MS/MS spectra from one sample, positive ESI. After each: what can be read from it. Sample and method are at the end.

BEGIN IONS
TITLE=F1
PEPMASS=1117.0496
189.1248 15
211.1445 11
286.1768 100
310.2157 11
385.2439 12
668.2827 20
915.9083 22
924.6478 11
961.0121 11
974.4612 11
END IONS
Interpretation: Unknown. Retention time: 4.0 min.

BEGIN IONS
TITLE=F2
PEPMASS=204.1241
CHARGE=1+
84.0831 13
85.0288 100 C4H5O2+
86.0323 10
102.0916 17 C5H12NO+
129.0797 8
144.1022 18 C7H14NO2+ (C2H4O2 lost)
145.0489 6 C6H9O4+ (C3H9N lost)
202.1819 9
204.1240 17 C9H18NO4+ precursor
END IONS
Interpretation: The ion is C9H18NO4+. Retention time: 0.4 min.

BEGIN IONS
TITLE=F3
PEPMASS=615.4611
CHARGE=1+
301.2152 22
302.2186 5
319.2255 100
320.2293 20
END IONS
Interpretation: The ion is C36H64NaO6+. Class: Fatty Acyls. Retention time: 6.8 min.

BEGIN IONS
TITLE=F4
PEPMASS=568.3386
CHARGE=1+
86.0947 10
93.0727 10
104.1061 29 C5H14NO+
124.9333 11
148.9830 10
184.0730 100 C5H15NO4P+
185.0798 10 C9H13O4+
243.0456 11
300.8925 10
568.3411 18 C30H51NO7P+ precursor
END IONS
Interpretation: [M+H]+ of LPC 22:6, C30H50NO7P (rule-based lipid annotation). Retention time: 6.5 min.

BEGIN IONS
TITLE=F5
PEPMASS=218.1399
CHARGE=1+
84.0809 17 C5H10N+
85.0291 100 C4H5O2+
86.0328 9
97.0290 9 C5H5O2+
129.0808 10
144.1013 23 C7H14NO2+ (C3H6O2 lost)
144.9588 8
148.9798 8
150.9694 8
158.9739 10
END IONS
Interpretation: The ion is C10H20NO4+. Retention time: 0.5 min.

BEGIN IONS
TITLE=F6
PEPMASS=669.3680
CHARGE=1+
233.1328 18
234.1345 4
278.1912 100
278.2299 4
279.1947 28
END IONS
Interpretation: The ion is C42H50N2NaO4+. Retention time: 4.8 min.
Structure candidates for C21H25NO2 [2M+Na]+, most likely first: 0.15 CN(C)CCCC1(OC=O)c2ccccc2CCc2ccccc21 (in silico) | 0.85 not listed

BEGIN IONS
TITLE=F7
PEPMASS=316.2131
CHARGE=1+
84.0811 7 C5H10N+
95.0855 5 C7H11+
102.0920 100 C5H12NO+
103.0958 9
115.0394 12 C5H7O3+
123.1176 26 C9H15+
128.1077 12 C7H14NO+
184.1706 4 C11H22NO+
316.2101 15 C16H30NO5+ precursor
END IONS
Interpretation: C16H30NO5+; most likely C16H29NO5 as [M+H]+. No structure assigned. Retention time: 2.6 min.
Structure candidates for C16H29NO5 [M+H]+, most likely first: 0.11 COC(=O)CCC(=O)OCCN1C(C)(C)CC(O)CC1(C)C | 0.03 CC1(C)CC(OC(=O)CCCC(=O)O)CC(C)(C)N1CCO (in silico) | 0.03 COC(=O)CCC(=O)OC1CC(C)(C)N(CCO)C(C)(C)C1 (in silico) | 0.83 not listed

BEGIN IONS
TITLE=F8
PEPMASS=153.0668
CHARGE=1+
80.0514 20
92.0488 20 C6H6N+ (CH3NO2 lost)
108.0455 100 C6H6NO+ (CH3NO lost)
110.0612 40 C6H8NO+ (HNCO lost)
121.0386 17 C6H5N2O+ (CH4O lost)
122.0257 32
126.0547 31 C6H8NO2+ (HCN lost)
135.0548 16 C7H7N2O+ (H2O lost)
136.0388 45 C7H6NO2+ (NH3 lost)
153.0674 97 C7H9N2O2+ precursor
END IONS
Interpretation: C7H9N2O2+; most likely C7H8N2O2 as [M+H]+. No structure assigned. Retention time: 0.5 min.
Structure candidates for C7H8N2O2 [M+H]+, most likely first: 0.11 N1-Methyl-2-pyridone-5-carboxamide, Cn1cc(C(N)=O)ccc1=O | 0.89 not listed

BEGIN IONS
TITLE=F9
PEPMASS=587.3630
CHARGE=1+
91.0548 7 C7H7+
105.0710 14 C8H9+
117.0701 18 C9H9+
129.0703 8 C10H9+
155.0860 10 C12H11+
191.0852 10 C15H11+
233.1335 100 C18H17+
234.1376 28
294.1854 69 C20H24NO+
295.1858 18
END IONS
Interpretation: The ion is C40H47N2O2+. Class: Dibenzocycloheptenes. Retention time: 4.9 min.

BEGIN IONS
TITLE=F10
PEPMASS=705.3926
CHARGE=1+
110.0710 8 C5H8N3+
115.0863 11 C5H11N2O+
116.0736 8
129.1059 9
183.1492 13 C10H19N2O+
211.1471 10 C16H19+
227.0986 11
229.1555 100
230.1577 28
383.1531 9
END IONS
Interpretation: Ion C44H51F2N4O2+; neutral C44H50F2N4O2, RDBE 21; structure open. Retention time: 3.6 min.

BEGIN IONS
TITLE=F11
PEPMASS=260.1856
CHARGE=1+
85.0285 100 C4H5O2+
86.0325 6
120.0845 5
129.0736 9
144.1049 11
188.1428 6 C13H18N+ (H8O4 lost)
189.0874 5
201.1118 16 C10H17O4+ (C3H9N lost)
202.1141 9
260.1851 23 C13H26NO4+ precursor
END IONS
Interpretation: The ion is C13H26NO4+. Class: Fatty Acyls. Retention time: 3.4 min.

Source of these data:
Source: Homo sapiens
Mass spectrometer: maXis
Method: RPLC positive mode, maXis impact HD
Material: breast milk
Title: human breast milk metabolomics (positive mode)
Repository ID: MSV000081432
